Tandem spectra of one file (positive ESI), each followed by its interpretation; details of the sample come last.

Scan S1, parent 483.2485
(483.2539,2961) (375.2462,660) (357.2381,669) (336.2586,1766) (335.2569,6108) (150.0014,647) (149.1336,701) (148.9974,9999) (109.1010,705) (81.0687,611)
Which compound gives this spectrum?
Likely formula C23H41O7P ([M+Na]+, ion C23H41NaO7P+). Likely class: Glycerophospholipids. Retention 7.0 min.
Ranked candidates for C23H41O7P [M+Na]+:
43% CCC=CCC=CCC=CCCCCCCCC(=O)OCC(O)COP(=O)(O)OCC
3% CCC=CCC=CCC=CCCCCCCCC(=O)OC(CO)COP(=O)(O)OCC (in silico)
54% other
Peak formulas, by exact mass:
148.9974 C2H7NaO4P+
109.1010 C8H13+
81.0687 C6H9+

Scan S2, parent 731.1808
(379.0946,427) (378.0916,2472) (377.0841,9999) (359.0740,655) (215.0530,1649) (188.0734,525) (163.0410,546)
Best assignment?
Composition C32H36NaO18+; not identified further. Likely class: Organooxygen compounds. Retention 1.0 min.
Peak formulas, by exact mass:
215.0530 C7H12NaO6+

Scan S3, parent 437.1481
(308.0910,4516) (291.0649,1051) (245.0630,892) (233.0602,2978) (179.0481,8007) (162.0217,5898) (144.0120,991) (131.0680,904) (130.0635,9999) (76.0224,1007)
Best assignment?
Level 2: C19H24N4O6S | [M+H]+ | O=C(O)CNC(=O)C(CS)NC(=O)CCC(NCc1c[nH]c2ccccc12)C(=O)O. Retention 3.6 min.
Peak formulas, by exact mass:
245.0630 C14H13O2S+ loss of C5H12N4O4
162.0217 C5H8NO3S+
144.0120 C5H6NO2S+
76.0224 C2H6NS+

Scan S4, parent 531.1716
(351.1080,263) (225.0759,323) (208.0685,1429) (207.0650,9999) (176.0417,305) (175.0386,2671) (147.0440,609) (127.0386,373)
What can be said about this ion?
Composition C23H31O14+; not identified further. Retention 4.2 min.
Peak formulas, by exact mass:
207.0650 C11H11O4+
175.0386 C10H7O3+
147.0440 C9H7O2+

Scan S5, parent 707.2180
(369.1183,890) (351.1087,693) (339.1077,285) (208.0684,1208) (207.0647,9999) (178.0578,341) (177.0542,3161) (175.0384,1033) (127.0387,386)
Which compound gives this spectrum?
Composition C33H39O17+; not identified further. Retention 4.5 min.
Ranked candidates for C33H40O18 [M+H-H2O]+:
6% 2-Feruloyl-1-sinapoylgentiobiose, COc1cc(C=CC(=O)OC2C(OC(=O)C=Cc3cc(OC)c(O)c(OC)c3)OC(COC3OC(CO)C(O)C(O)C3O)C(O)C2O)ccc1O
4% Arillanin A, COc1cc(C=CC(=O)OC2C(O)C(CO)OC2(CO)OC2OC(COC(=O)C=Cc3cc(OC)c(O)c(OC)c3)C(O)C(O)C2O)ccc1O
3% COc1cc(C=CC(=O)OC2C(O)C(CO)OC(OC3(CO)OC(COC(=O)C=Cc4cc(OC)c(O)c(OC)c4)C(O)C3O)C2O)ccc1O
87% other
Peak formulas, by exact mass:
369.1183 C17H21O9+
351.1087 C17H19O8+
207.0647 C11H11O4+
177.0542 C10H9O3+
175.0384 C10H7O3+

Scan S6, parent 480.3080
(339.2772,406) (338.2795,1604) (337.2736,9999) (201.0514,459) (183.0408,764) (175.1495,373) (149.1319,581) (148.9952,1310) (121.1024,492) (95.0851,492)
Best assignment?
Likely formula C23H43O7P ([M+NH4]+, ion C23H47NO7P+). Likely class: Glycerophospholipids. Retention 7.5 min.
Ranked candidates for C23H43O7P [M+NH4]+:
45% CCCCCC=CCC=CCCCCCCCC(=O)OCC(O)COP(=O)(O)OCC
6% CCCCCC=CCC=CCCCCCCCC(=O)OCC(O)COP(=O)(OC)OC (in silico)
49% other
Peak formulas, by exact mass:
337.2736 C21H37O3+ loss of C2H10NO4P
201.0514 C5H14O6P+
183.0408 C5H12O5P+
149.1319 C11H17+
95.0851 C7H11+

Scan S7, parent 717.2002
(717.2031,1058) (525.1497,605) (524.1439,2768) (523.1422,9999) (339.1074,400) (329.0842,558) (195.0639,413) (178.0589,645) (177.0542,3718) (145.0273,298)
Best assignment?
[M+Na]+ of C32H38O17: 1,2-Diferuloylgentiobiose, COc1cc(C=CC(=O)OC2OC(COC3OC(CO)C(O)C(O)C3O)C(O)C(O)C2OC(=O)C=Cc2ccc(O)c(OC)c2)ccc1O, or an isomer much like it. Retention 4.3 min.
Peak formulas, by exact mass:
717.2031 C32H38NaO17+ precursor
339.1074 C16H19O8+
195.0639 C10H11O4+
177.0542 C10H9O3+

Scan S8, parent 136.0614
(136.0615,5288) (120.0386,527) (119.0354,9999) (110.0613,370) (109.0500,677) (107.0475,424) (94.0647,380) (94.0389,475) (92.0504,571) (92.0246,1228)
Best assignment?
C5H5N5, seen as [M+H]+. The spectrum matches Adenine, c12nc[nH]c1ncnc2N (MSI level 2). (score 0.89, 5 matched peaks). Retention 0.3 min.
Peak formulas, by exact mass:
136.0615 C5H6N5+ precursor
119.0354 C5H3N4+ loss of NH3
109.0500 C4H5N4+ loss of HCN
94.0389 C4H4N3+ loss of CH2N2
92.0246 C4H2N3+ loss of CH4N2

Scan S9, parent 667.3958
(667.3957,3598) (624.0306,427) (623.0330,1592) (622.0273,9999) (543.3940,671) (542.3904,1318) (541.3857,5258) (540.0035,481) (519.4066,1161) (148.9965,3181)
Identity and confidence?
Not annotated. Retention 8.5 min.

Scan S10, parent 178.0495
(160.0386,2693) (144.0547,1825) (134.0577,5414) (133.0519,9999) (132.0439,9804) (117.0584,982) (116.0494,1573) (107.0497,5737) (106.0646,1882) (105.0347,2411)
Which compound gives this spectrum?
Likely formula C9H7NO3 ([M+H]+, ion C9H8NO3+). Retention 0.6 min.
Peak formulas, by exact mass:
160.0386 C9H6NO2+ loss of H2O
133.0519 C8H7NO+•
132.0439 C8H6NO+ loss of CH2O2
116.0494 C8H6N+ loss of CH2O3
107.0497 C7H7O+ loss of C2HNO2
106.0646 C7H8N+ loss of C2O3

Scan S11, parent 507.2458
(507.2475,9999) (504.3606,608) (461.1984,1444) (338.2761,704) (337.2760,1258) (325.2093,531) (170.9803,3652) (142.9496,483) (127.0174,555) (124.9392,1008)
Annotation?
Not annotated. Retention 7.5 min.

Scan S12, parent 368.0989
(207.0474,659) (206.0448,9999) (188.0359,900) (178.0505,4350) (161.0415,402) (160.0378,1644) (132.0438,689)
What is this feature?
Likely formula C16H17NO9 ([M+H]+, ion C16H18NO9+). Retention 0.7 min.
Ranked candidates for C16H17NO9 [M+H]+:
16% Xanthurenate-8-O-glucoside, O=C(O)c1cc(O)c2cccc(OC3OC(CO)C(O)C(O)C3O)c2n1
84% other
Peak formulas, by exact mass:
206.0448 C10H8NO4+ loss of C6H10O5
178.0505 C9H8NO3+ loss of C7H10O6
132.0438 C8H6NO+

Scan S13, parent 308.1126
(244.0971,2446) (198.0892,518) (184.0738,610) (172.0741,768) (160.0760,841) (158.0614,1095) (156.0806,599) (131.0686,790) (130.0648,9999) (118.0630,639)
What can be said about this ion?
Likely formula C15H17NO6 ([M+H]+, ion C15H18NO6+). Retention 2.5 min.
Peak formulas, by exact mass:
244.0971 C14H14NO3+ loss of CH2O2 + H2O
160.0760 C10H10NO+ loss of C5H8O5
156.0806 C11H10N+ loss of C4H8O6
130.0648 C9H8N+ loss of C6H10O6

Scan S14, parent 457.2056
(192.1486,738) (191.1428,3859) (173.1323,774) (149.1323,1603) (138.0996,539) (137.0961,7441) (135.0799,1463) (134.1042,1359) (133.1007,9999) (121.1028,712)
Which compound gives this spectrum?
Composition C22H33O10+; not identified further. Likely class: Fatty Acyls. Retention 4.2 min.
Peak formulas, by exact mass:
191.1428 C13H19O+
173.1323 C13H17+
149.1323 C11H17+
137.0961 C9H13O+
135.0799 C9H11O+
133.1007 C10H13+

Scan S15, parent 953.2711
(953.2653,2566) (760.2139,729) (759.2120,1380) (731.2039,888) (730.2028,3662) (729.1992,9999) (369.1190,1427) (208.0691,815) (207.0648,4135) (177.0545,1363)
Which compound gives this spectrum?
Likely formula C44H50O22 ([M+Na]+, ion C44H50NaO22+). Likely class: Cinnamic acids and derivatives. Retention 4.5 min.
Ranked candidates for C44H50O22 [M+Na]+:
21% 2-Feruloyl-1,2'-disinapoylgentiobiose, COc1cc(C=CC(=O)OC2C(OC(=O)C=Cc3cc(OC)c(O)c(OC)c3)OC(COC3OC(CO)C(O)C(O)C3OC(=O)C=Cc3cc(OC)c(O)c(OC)c3)C(O)C2O)ccc1O
5% COc1cc(C=CC(=O)OC2C(OC(=O)C=Cc3cc(OC)c(O)c(OC)c3)OC(COC3OC(COC(=O)C=Cc4cc(OC)c(O)c(OC)c4)C(O)C(O)C3O)C(O)C2O)ccc1O (in silico)
4% COc1cc(C=CC(=O)OC2C(OCC3OC(OC(=O)C=Cc4cc(OC)c(O)c(OC)c4)C(OC(=O)C=Cc4cc(OC)c(O)c(OC)c4)C(O)C3O)OC(CO)C(O)C2O)ccc1O (in silico)
70% other
Peak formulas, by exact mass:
953.2653 C44H50NaO22+ precursor
369.1190 C17H21O9+
207.0648 C11H11O4+
177.0545 C10H9O3+

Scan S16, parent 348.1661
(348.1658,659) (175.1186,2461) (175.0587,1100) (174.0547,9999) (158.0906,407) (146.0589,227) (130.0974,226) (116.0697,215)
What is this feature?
Likely formula C16H21N5O4 ([M+H]+, ion C16H22N5O4+). Likely class: Carboxylic acids and derivatives. Retention 3.0 min.
Peak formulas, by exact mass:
348.1658 C16H22N5O4+ precursor
175.1186 C6H15N4O2+ loss of C10H7NO2
174.0547 C10H8NO2+ loss of C6H14N4O2

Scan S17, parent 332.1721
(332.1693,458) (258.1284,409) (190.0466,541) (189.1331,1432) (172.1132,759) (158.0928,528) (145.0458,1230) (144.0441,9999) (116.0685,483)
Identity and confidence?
Likely formula C16H21N5O3 ([M+H]+, ion C16H22N5O3+). Retention 3.0 min.
Ranked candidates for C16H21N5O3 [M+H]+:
7% CN(CCCC(NC(=O)c1c[nH]c2ccccc12)C(=O)O)C(=N)N (in silico)
3% CN=C(N)NCCCC(NC(=O)c1c[nH]c2ccccc12)C(=O)O (in silico)
90% other
Peak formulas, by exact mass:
332.1693 C16H22N5O3+ precursor
189.1331 C7H17N4O2+ loss of C9H5NO
158.0928 C6H12N3O2+ loss of C10H10N2O
144.0441 C9H6NO+ loss of C7H16N4O2

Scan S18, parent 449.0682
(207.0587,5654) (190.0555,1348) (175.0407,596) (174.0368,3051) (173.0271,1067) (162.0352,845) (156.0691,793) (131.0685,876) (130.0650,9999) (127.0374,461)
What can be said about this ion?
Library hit: Indolylmethyl glucosinolate; C16H20N2O9S2; [M+H]+; O=S(=O)(O)ON=C(Cc1c[nH]c2ccccc12)SC1OC(CO)C(O)C(O)C1O. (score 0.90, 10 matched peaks). Retention 1.1 min.
Peak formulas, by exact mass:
207.0587 C10H11N2OS+
190.0555 C10H10N2S+•
174.0368 C10H8NS+
173.0271 C7H9O3S+
130.0650 C9H8N+ indolylmethyl (quinolinium)

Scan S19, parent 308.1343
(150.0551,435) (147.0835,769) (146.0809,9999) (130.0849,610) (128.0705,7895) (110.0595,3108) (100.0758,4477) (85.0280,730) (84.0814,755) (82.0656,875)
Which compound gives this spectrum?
Likely formula C12H21NO8 ([M+H]+, ion C12H22NO8+). Retention 0.6 min.
Peak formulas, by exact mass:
150.0551 C8H8NO2+ loss of C4H14O6
146.0809 C6H12NO3+ loss of C6H10O5
128.0705 C6H10NO2+ loss of C6H12O6
110.0595 C6H8NO+ loss of C6H14O7
100.0758 C5H10NO+
85.0280 C4H5O2+
84.0814 C5H10N+
82.0656 C5H8N+

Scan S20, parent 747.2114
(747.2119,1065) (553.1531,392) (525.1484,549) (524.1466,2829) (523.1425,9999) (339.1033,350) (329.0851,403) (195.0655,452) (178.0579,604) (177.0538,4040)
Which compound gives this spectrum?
Likely formula C33H40O18 ([M+Na]+, ion C33H40NaO18+). Retention 4.3 min.
Ranked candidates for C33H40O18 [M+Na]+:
14% 2-Feruloyl-1-sinapoylgentiobiose, COc1cc(C=CC(=O)OC2C(OC(=O)C=Cc3cc(OC)c(O)c(OC)c3)OC(COC3OC(CO)C(O)C(O)C3O)C(O)C2O)ccc1O
86% other
Peak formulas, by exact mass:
747.2119 C33H40NaO18+ precursor
195.0655 C10H11O4+
177.0538 C10H9O3+

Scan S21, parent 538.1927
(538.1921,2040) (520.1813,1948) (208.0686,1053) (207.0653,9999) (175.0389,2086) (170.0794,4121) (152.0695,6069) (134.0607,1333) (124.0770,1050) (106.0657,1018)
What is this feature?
Likely formula C25H31NO12 ([M+H]+, ion C25H32NO12+). Retention 3.5 min.
Ranked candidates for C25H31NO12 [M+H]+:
19% COc1cc(C=CC(=O)OCC2OC(OCc3cnc(C)c(O)c3CO)C(O)C(O)C2O)cc(OC)c1O (in silico)
81% other
Peak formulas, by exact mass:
538.1921 C25H32NO12+ precursor
520.1813 C25H30NO11+ loss of H2O
207.0653 C11H11O4+
175.0389 C10H7O3+
152.0695 C8H10NO2+
134.0607 C8H8NO+
106.0657 C7H8N+

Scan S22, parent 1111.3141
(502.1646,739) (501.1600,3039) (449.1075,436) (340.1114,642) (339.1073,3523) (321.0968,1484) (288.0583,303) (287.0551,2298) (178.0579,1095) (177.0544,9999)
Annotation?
[M+H]+ of C49H58O29: COc1cc(C=CC(=O)OC2C(OC3C(Oc4c(-c5ccc(O)cc5)oc5cc(OC6OC(CO)C(OC7OC(CO)C(O)C(O)C7O)C(O)C6O)cc(O)c5c4=O)OC(CO)C(O)C3O)OC(CO)C(O)C2O)ccc1O, or an isomer much like it. Retention 3.3 min.
Peak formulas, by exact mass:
449.1075 C21H21O11+
339.1073 C16H19O8+
321.0968 C16H17O7+
287.0551 C15H11O6+
177.0544 C10H9O3+

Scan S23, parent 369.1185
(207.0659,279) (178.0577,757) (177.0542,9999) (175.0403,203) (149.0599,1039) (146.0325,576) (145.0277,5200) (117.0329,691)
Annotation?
[M+H]+ of 4-Feruloylquinic acid (C17H20O9); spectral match. COc1cc(C=CC(=O)OC2C(O)CC(O)(C(=O)O)CC2O)ccc1O Ambiguous: 3-O-Feruloylquinic acid (COc1cc(C=CC(=O)OC2CC(O)(C(=O)O)CC(O)C2O)ccc1O) fits too. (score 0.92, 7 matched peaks). Retention 2.4 min.
Peak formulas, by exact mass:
177.0542 C10H9O3+ loss of C7H12O6
149.0599 C9H9O2+
145.0277 C9H5O2+
117.0329 C8H5O+

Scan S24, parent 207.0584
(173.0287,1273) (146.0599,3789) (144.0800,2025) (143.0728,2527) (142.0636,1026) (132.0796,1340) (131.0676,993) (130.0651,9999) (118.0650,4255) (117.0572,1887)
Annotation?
Composition C10H11N2OS+; not identified further. May be an in-source fragment of S18. Retention 1.0 min.
Peak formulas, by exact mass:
173.0287 C10H7NS+•
146.0599 C9H8NO+ loss of CH3NS
144.0800 C10H10N+ loss of HNOS
143.0728 C10H9N+•
132.0796 C9H10N+ loss of CHNOS
130.0651 C9H8N+ loss of CH3NOS
118.0650 C8H8N+ loss of C2H3NOS
117.0572 C8H7N+•

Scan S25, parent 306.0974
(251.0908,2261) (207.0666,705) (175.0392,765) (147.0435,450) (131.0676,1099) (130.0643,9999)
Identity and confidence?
Best ion formula, uncertain: C15H16NO6+. Retention 3.2 min.
Ranked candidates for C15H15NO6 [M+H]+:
32% O=C1OC2C(O)COC2(O)C1(O)Cc1c[nH]c2ccccc12
68% other
Peak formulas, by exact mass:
251.0908 C13H15O5+ loss of C2HNO
175.0392 C10H7O3+ loss of C5H9NO3
147.0435 C9H7O2+ loss of C6H9NO4
130.0643 C9H8N+ loss of C6H8O6

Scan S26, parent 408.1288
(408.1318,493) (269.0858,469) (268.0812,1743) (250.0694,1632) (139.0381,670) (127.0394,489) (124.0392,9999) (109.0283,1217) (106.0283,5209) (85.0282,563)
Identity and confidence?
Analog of Poliothrysoside (O=C(OCC1OC(Oc2ccc(O)cc2CO)C(O)C(O)C1O)c1ccccc1); mass difference +0.9952, +N -CH. (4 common, 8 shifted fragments) Formula C19H21NO9, [M+H]+. Treat the relationship as a lead only. Retention 3.3 min.
Peak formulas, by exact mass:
408.1318 C19H22NO9+ precursor
268.0812 C12H14NO6+ loss of C7H8O3
250.0694 C12H12NO5+ loss of C7H10O4
127.0394 C6H7O3+
124.0392 C6H6NO2+
109.0283 C6H5O2+
106.0283 C6H4NO+
85.0282 C4H5O2+

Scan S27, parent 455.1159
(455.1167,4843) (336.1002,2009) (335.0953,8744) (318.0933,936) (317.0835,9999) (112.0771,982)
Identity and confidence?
Likely formula C18H24O12 ([M+Na]+, ion C18H24NaO12+). Retention 2.3 min.
Peak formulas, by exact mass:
455.1167 C18H24NaO12+ precursor
317.0835 C11H18NaO9+ loss of C7H6O3

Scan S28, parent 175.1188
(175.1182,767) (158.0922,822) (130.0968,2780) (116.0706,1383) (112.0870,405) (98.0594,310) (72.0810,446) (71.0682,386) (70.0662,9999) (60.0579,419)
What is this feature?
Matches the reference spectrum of Arginine. Formula C6H14N4O2, ion [M+H]+, structure N=C(N)NCCCC(N)C(=O)O. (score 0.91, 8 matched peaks). Retention 0.2 min.
Peak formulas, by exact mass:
175.1182 C6H15N4O2+ precursor
158.0922 C6H12N3O2+ loss of NH3
130.0968 C5H12N3O+ loss of CH3NO
116.0706 C5H10NO2+ loss of CH5N3
112.0870 C5H10N3+ loss of CH5NO2
72.0810 C4H10N+ loss of C2H5N3O2

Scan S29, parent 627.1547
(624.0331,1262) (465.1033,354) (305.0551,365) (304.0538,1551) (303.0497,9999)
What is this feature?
Composition C27H31O17+; not identified further. Likely class: Flavonoids. Retention 3.5 min.
Ranked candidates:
18% Delphinidin 3,5-diglucoside, OCC1OC(Oc2cc3c(OC4OC(CO)C(O)C(O)C4O)cc(O)cc3[o+]c2-c2cc(O)c(O)c(O)c2)C(O)C(O)C1O as [M]+
8% q-Gal-glu, O=c1c(OC2OC(CO)C(O)C(O)C2O)c(-c2ccc(O)c(O)c2)oc2cc(OC3OC(CO)C(O)C(O)C3O)cc(O)c12 as [M+H]+
74% other
Peak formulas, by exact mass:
303.0497 C15H11O7+

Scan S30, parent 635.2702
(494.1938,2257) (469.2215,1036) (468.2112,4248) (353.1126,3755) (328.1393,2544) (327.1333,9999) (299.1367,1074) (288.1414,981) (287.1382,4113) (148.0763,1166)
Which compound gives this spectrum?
Likely formula C33H38N4O9 ([M+H]+, ion C33H39N4O9+). Retention 4.1 min.
Peak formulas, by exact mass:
468.2112 C25H30N3O6+ loss of C8H9NO3
353.1126 C19H17N2O5+
327.1333 C18H19N2O4+
299.1367 C17H19N2O3+
287.1382 C16H19N2O3+
148.0763 C9H10NO+

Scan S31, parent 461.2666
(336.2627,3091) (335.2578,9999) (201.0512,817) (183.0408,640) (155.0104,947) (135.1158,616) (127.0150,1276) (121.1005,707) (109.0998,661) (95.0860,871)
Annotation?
Likely formula C23H41O7P ([M+H]+, ion C23H42O7P+). Retention 7.0 min.
Ranked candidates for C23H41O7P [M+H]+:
44% CCC=CCC=CCC=CCCCCCCCC(=O)OCC(O)COP(=O)(O)OCC
4% CCC=CCC=CCC=CCCCCCCCC(=O)OC(CO)COP(=O)(O)OCC (in silico)
52% other
Peak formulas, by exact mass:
335.2578 C21H35O3+ loss of C2H7O4P
201.0512 C5H14O6P+
183.0408 C5H12O5P+
155.0104 C3H8O5P+
135.1158 C10H15+
127.0150 C2H8O4P+
121.1005 C9H13+
95.0860 C7H11+

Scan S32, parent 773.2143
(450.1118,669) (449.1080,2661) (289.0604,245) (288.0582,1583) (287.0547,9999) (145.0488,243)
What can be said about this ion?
Composition C33H41O21+; not identified further. Retention 2.9 min.
Peak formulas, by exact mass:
449.1080 C21H21O11+
287.0547 C15H11O6+

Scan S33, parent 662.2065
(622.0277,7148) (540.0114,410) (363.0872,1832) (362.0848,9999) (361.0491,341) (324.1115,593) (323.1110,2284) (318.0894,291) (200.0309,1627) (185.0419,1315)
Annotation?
Not annotated. Retention 0.7 min.

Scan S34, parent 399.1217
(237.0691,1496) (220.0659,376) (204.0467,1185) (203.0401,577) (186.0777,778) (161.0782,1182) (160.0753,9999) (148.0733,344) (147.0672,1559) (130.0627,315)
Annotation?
Likely formula C17H22N2O7S ([M+H]+, ion C17H23N2O7S+). Retention 2.5 min.
Ranked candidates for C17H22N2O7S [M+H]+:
49% COc1cccc2[nH]cc(CC(=NO)SC3OC(CO)C(O)C(O)C3O)c12
51% other
Peak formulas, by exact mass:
237.0691 C11H13N2O2S+ loss of C6H10O5
204.0467 C11H10NOS+ loss of C6H13NO6
160.0753 C10H10NO+
147.0672 C9H9NO+•

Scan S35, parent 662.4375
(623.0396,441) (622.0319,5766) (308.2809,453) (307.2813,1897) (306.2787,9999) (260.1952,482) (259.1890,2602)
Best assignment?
Unassigned. Retention 7.5 min.

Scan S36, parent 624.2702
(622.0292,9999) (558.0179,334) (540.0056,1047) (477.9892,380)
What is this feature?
No annotation. Retention 4.0 min.

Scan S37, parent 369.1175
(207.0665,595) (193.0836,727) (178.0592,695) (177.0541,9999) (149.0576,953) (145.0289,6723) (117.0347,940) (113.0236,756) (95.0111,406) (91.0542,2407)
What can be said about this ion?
Composition C17H21O9+; not identified further. Retention 3.4 min.
Peak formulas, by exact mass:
177.0541 C10H9O3+ loss of C7H12O6
145.0289 C9H5O2+
113.0236 C5H5O3+
91.0542 C7H7+

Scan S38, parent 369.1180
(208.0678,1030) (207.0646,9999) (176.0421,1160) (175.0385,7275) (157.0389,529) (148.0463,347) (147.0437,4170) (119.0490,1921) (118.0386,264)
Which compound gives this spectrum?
Composition C17H21O9+; not identified further. Retention 3.8 min.
Peak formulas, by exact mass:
207.0646 C11H11O4+ loss of C6H10O5
175.0385 C10H7O3+ loss of C7H14O6
147.0437 C9H7O2+
119.0490 C8H7O+

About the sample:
Source given for the study: food metagenome
Instrument: maXis
This injection: extract: ethanol-water (19:1); material: Collards_raw; method: C18 reverse phase UHPLC, ESI positive, Bruker maXis impact HD; setting: solid material, frozen; food category: food_source_plant
Study: GFOP - Food - Beverage - Data set 1
Tags: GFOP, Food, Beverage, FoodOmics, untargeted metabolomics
